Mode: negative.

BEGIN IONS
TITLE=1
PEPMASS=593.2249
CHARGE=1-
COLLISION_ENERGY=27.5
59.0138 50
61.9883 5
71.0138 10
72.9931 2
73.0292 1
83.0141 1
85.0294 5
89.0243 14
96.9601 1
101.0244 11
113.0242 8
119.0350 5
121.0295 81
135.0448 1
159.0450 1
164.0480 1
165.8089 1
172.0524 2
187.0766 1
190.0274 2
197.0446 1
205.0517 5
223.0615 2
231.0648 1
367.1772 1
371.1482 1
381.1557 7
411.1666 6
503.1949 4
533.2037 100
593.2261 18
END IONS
Ion formula C29H37O13-; adduct and structure open. (p = 0.97).
Peak assignments: 59.0138 C2H3O2- | 71.0138 C3H3O2- | 85.0294 C4H5O2- | 89.0243 C3H5O3- | 101.0244 C4H5O3- | 113.0242 C5H5O3- | 119.0350 C4H7O4- | 121.0295 C7H5O2- | 205.0517 C11H9O4- | 381.1557 C19H25O8- | 411.1666 C20H27O9- | 533.2037 C27H33O11- | 593.2261 precursor

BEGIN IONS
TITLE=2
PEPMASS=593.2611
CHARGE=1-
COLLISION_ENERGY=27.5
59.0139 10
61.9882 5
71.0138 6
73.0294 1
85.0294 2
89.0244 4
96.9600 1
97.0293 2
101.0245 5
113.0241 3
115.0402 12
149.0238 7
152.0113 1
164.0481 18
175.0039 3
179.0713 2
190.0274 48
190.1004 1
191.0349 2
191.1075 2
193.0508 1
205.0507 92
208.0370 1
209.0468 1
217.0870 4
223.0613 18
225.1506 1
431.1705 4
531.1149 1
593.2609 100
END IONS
C30H41O12-; most likely C30H42O12 as [M-H]-. No structure assigned. (p = 0.97).
Peak assignments: 59.0139 C2H3O2- | 71.0138 C3H3O2- | 89.0244 C3H5O3- | 101.0245 C4H5O3- | 115.0402 C5H7O3- | 149.0238 C8H5O3- | 164.0481 C9H8O3-• | 190.0274 C10H6O4-• | 205.0507 C11H9O4- | 223.0613 C11H11O5- | 431.1705 C23H27O8- | 593.2609 precursor

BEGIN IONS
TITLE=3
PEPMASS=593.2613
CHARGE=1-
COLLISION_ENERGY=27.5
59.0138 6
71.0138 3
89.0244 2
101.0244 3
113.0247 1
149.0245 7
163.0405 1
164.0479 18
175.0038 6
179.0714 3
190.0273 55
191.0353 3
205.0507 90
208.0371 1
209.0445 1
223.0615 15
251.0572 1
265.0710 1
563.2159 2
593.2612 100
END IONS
C30H41O12-; most likely C30H42O12 as [M-H]-. No structure assigned. (p = 0.98).
Peak assignments: 59.0138 C2H3O2- | 149.0245 C8H5O3- | 164.0479 C9H8O3-• | 190.0273 C10H6O4-• | 205.0507 C11H9O4- | 223.0615 C11H11O5- | 593.2612 precursor

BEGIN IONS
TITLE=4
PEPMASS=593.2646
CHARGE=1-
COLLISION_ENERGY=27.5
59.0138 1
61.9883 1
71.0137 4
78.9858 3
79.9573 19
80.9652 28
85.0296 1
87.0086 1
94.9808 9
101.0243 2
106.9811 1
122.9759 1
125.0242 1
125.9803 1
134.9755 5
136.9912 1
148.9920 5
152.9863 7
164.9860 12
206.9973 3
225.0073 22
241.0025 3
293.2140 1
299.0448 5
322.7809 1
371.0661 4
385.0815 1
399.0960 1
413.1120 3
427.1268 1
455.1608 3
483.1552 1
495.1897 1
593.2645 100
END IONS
C27H45O12S-; most likely C27H46O12S as [M-H]-. No structure assigned. (p = 0.96).
Peak assignments: 71.0137 C3H3O2- | 78.9858 CH3O2S- | 80.9652 HO3S- | 94.9808 CH3O3S- | 101.0243 C4H5O3- | 134.9755 C3H3O4S- | 148.9920 C4H5O4S- | 152.9863 C3H5O5S- | 164.9860 C4H5O5S- | 206.9973 C6H7O6S- | 225.0073 C6H9O7S- | 241.0025 C6H9O8S- | 299.0448 C9H15O9S- | 371.0661 C12H19O11S- | 385.0815 C13H21O11S- | 399.0960 C14H23O11S- | 413.1120 C15H25O11S- | 427.1268 C16H27O11S- | 455.1608 C18H31O11S- | 495.1897 C21H35O11S- | 593.2645 precursor

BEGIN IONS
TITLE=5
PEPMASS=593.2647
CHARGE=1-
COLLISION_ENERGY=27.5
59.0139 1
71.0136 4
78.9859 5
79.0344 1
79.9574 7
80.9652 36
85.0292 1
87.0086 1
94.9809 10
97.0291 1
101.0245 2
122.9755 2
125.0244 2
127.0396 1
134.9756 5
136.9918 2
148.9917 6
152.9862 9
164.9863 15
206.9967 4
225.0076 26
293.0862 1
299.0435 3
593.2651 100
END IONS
C27H45O12S-; most likely C27H46O12S as [M-H]-. No structure assigned. (p = 0.95).
Peak assignments: 71.0136 C3H3O2- | 78.9859 CH3O2S- | 80.9652 HO3S- | 94.9809 CH3O3S- | 101.0245 C4H5O3- | 122.9755 C2H3O4S- | 125.0244 C6H5O3- | 134.9756 C3H3O4S- | 136.9918 C3H5O4S- | 148.9917 C4H5O4S- | 152.9862 C3H5O5S- | 164.9863 C4H5O5S- | 206.9967 C6H7O6S- | 225.0076 C6H9O7S- | 299.0435 C9H15O9S- | 593.2651 precursor

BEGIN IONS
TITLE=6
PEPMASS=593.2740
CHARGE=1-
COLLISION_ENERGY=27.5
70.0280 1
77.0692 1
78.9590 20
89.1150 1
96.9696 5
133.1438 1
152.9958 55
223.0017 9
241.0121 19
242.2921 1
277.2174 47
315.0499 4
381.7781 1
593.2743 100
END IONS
LPI 18:3, C27H47O12P, [M-H]-; lysophosphatidylinositol by its class-specific fragments. Double-bond position and branching are not determined.
Peak assignments: 78.9590 O3P- | 96.9696 H2O4P- | 152.9958 C3H6O5P- | 223.0017 C6H8O7P- | 241.0121 C6H10O8P- | 277.2174 C18H29O2- | 315.0499 C9H16O10P- | 593.2743 precursor

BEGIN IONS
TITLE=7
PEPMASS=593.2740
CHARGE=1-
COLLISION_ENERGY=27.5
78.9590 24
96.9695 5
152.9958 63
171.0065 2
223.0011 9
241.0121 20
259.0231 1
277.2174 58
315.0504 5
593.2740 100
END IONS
Level 3: LPI 18:3 | C27H47O12P | [M-H]-.
Peak assignments: 78.9590 O3P- | 96.9695 H2O4P- | 152.9958 C3H6O5P- | 223.0011 C6H8O7P- | 241.0121 C6H10O8P- | 277.2174 C18H29O2- | 315.0504 C16H11O7- | 593.2740 precursor

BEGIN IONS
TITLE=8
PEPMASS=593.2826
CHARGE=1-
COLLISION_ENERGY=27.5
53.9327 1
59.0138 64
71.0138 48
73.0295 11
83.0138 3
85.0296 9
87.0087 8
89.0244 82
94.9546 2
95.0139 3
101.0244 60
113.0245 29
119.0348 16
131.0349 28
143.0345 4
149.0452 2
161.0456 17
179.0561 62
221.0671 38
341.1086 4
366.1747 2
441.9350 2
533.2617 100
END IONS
Ion formula C27H45O14-; adduct and structure open. (p = 0.95).
Peak assignments: 59.0138 C2H3O2- | 71.0138 C3H3O2- | 73.0295 C3H5O2- | 85.0296 C4H5O2- | 87.0087 C3H3O3- | 89.0244 C3H5O3- | 101.0244 C4H5O3- | 113.0245 C5H5O3- | 119.0348 C4H7O4- | 131.0349 C5H7O4- | 161.0456 C6H9O5- | 179.0561 C6H11O6- | 221.0671 C8H13O7- | 341.1086 C12H21O11- | 533.2617 C25H41O12-

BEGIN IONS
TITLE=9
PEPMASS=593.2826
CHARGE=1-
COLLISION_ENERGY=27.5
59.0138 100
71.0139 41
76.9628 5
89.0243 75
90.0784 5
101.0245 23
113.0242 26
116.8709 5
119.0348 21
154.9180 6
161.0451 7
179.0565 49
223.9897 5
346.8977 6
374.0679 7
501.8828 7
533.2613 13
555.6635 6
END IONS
Ion formula C27H45O14-; adduct and structure open. (p = 0.95).
Peak assignments: 59.0138 C2H3O2- | 71.0139 C3H3O2- | 89.0243 C3H5O3- | 101.0245 C4H5O3- | 113.0242 C5H5O3- | 119.0348 C4H7O4- | 161.0451 C6H9O5- | 179.0565 C6H11O6- | 533.2613 C25H41O12-

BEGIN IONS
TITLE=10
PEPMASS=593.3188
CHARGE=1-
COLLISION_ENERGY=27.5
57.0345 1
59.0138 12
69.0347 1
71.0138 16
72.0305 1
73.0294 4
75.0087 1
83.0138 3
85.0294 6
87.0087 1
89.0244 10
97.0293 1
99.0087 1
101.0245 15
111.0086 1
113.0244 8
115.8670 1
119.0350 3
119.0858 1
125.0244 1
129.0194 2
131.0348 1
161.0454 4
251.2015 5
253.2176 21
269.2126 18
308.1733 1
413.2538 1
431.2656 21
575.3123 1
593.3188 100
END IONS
C28H49O13-; most likely C28H50O13 as [M-H]-. No structure assigned. (p = 0.99).
Peak assignments: 59.0138 C2H3O2- | 69.0347 C4H5O- | 71.0138 C3H3O2- | 73.0294 C3H5O2- | 75.0087 C2H3O3- | 83.0138 C4H3O2- | 85.0294 C4H5O2- | 87.0087 C3H3O3- | 89.0244 C3H5O3- | 97.0293 C5H5O2- | 99.0087 C4H3O3- | 101.0245 C4H5O3- | 111.0086 C5H3O3- | 113.0244 C5H5O3- | 119.0350 C4H7O4- | 125.0244 C6H5O3- | 129.0194 C5H5O4- | 131.0348 C5H7O4- | 161.0454 C6H9O5- | 251.2015 C16H27O2- | 253.2176 C16H29O2- | 269.2126 C16H29O3- | 413.2538 C22H37O7- | 431.2656 C22H39O8- | 593.3188 precursor
Chance of each structure for C28H50O13 [M-H]-: O=C(O)CCCCCCCC=CCCCCCCOC1OC(CO)C(O)C(O)C1OC1OC(CO)C(O)C(O)C1O (in silico): 0.19 | CC(CCCCC=CCCCCCCCC(=O)O)OC1OC(CO)C(O)C(O)C1OC1OC(CO)C(O)C(O)C1O: 0.16 | other: 0.65

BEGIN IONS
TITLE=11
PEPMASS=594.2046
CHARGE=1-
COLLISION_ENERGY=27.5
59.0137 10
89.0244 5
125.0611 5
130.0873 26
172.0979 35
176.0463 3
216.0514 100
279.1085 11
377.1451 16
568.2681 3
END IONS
Formula only (level 4): ion C24H36NO16-; adduct uncertain.
Peak assignments: 59.0137 C2H3O2- | 89.0244 C3H5O3- | 125.0611 C7H9O2- | 130.0873 C6H12NO2- | 172.0979 C8H14NO3- | 216.0514 C8H10NO6- | 279.1085 C11H19O8- | 377.1451 C16H25O10-

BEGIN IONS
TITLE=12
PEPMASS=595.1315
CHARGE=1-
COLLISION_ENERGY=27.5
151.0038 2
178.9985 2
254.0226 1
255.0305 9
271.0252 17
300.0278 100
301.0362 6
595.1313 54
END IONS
C26H27O16-; most likely C26H28O16 as [M-H]-. No structure assigned. (p = 0.99).
Peak assignments: 300.0278 C15H8O7-• | 301.0362 C15H9O7- | 595.1313 precursor
Chance of each structure for C26H28O16 [M-H]-: Quercetin 3-sambubioside, O=c1c(OC2OC(CO)C(O)C(O)C2OC2OCC(O)C(O)C2O)c(-c2ccc(O)c(O)c2)oc2cc(O)cc(O)c12: 0.14 | other: 0.86

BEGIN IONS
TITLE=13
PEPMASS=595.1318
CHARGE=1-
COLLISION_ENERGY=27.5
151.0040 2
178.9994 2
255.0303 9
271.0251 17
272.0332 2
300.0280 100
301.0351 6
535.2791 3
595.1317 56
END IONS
C26H27O16-; most likely C26H28O16 as [M-H]-. No structure assigned. (p = 0.99).
Peak assignments: 300.0280 C15H8O7-• | 301.0351 C15H9O7- | 595.1317 precursor
Chance of each structure for C26H28O16 [M-H]-: Quercetin 3-sambubioside, O=c1c(OC2OC(CO)C(O)C(O)C2OC2OCC(O)C(O)C2O)c(-c2ccc(O)c(O)c2)oc2cc(O)cc(O)c12: 0.14 | other: 0.86

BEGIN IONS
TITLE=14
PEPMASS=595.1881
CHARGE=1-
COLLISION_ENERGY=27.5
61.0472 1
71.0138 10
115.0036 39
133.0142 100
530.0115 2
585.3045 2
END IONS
Level 4: C24H35O17-.
Peak assignments: 71.0138 C3H3O2- | 115.0036 C4H3O4- | 133.0142 C4H5O5-

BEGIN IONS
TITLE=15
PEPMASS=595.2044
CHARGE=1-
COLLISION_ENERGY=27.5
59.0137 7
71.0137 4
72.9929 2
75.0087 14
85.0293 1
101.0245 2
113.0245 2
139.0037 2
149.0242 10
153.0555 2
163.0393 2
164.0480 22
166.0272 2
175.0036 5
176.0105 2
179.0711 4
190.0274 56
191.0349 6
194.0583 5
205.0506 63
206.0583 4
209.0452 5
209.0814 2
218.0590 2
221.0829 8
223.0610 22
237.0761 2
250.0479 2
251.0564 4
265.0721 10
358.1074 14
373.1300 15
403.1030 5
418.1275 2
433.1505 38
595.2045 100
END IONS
C28H35O14-; most likely C28H36O14 as [M-H]-. No structure assigned. (p = 0.99).
Peak assignments: 59.0137 C2H3O2- | 71.0137 C3H3O2- | 75.0087 C2H3O3- | 149.0242 C8H5O3- | 164.0480 C9H8O3-• | 179.0711 C10H11O3- | 190.0274 C10H6O4-• | 191.0349 C10H7O4- | 205.0506 C11H9O4- | 209.0452 C10H9O5- | 221.0829 C12H13O4- | 223.0610 C11H11O5- | 251.0564 C12H11O6- | 265.0721 C13H13O6- | 358.1074 C19H18O7-• | 373.1300 C20H21O7- | 403.1030 C20H19O9- | 433.1505 C22H25O9- | 595.2045 precursor

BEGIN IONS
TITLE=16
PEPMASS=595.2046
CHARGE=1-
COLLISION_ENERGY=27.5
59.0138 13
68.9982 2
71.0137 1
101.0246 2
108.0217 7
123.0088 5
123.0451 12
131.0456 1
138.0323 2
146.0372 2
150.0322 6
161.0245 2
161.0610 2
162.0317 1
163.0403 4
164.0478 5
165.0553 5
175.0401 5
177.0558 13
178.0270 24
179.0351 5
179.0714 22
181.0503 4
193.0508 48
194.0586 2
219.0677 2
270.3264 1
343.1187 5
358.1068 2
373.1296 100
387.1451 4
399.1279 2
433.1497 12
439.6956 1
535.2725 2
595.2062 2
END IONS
Ion formula C28H35O14-; adduct and structure open. (p = 0.98).
Peak assignments: 59.0138 C2H3O2- | 123.0451 C7H7O2- | 163.0403 C9H7O3- | 165.0553 C9H9O3- | 175.0401 C10H7O3- | 177.0558 C10H9O3- | 178.0270 C9H6O4-• | 179.0351 C9H7O4- | 179.0714 C10H11O3- | 181.0503 C9H9O4- | 193.0508 C10H9O4- | 343.1187 C19H19O6- | 373.1296 C20H21O7- | 387.1451 C21H23O7- | 433.1497 C22H25O9- | 595.2062 precursor

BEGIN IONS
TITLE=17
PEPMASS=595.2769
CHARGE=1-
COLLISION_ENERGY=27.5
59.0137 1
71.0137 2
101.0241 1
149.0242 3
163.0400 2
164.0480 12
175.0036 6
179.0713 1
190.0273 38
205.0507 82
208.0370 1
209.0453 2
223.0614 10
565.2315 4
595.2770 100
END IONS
C30H43O12-; most likely C30H44O12 as [M-H]-. No structure assigned. (p = 0.98).
Peak assignments: 149.0242 C8H5O3- | 164.0480 C9H8O3-• | 190.0273 C10H6O4-• | 205.0507 C11H9O4- | 223.0614 C11H11O5- | 565.2315 C28H37O12- | 595.2770 precursor
Chance of each structure for C30H44O12 [M-H]-: COc1cc(C=CC(=O)OCC2OC(OC3CC(C)C(O)(C=CC(C)O)C(C)(C)C3)C(O)C(O)C2O)cc(OC)c1O: 0.44 | other: 0.56

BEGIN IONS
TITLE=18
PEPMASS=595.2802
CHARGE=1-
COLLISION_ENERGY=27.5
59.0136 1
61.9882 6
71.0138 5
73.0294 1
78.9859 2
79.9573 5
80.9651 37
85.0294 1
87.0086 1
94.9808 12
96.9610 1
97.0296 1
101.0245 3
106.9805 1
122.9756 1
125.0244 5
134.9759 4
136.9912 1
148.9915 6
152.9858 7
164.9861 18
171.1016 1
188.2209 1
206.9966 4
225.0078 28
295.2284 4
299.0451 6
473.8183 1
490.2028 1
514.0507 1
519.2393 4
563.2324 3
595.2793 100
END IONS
Ion formula C27H47O12S-; adduct and structure open. (p = 0.96).
Peak assignments: 71.0138 C3H3O2- | 78.9859 CH3O2S- | 80.9651 HO3S- | 85.0294 C4H5O2- | 94.9808 CH3O3S- | 101.0245 C4H5O3- | 122.9756 C2H3O4S- | 125.0244 C6H5O3- | 134.9759 C3H3O4S- | 148.9915 C4H5O4S- | 152.9858 C3H5O5S- | 164.9861 C4H5O5S- | 206.9966 C6H7O6S- | 225.0078 C6H9O7S- | 295.2284 C18H31O3- | 299.0451 C9H15O9S- | 595.2793 precursor

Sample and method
Study organism: Coptis chinensis
MS platform: Q Exactive
Dataset: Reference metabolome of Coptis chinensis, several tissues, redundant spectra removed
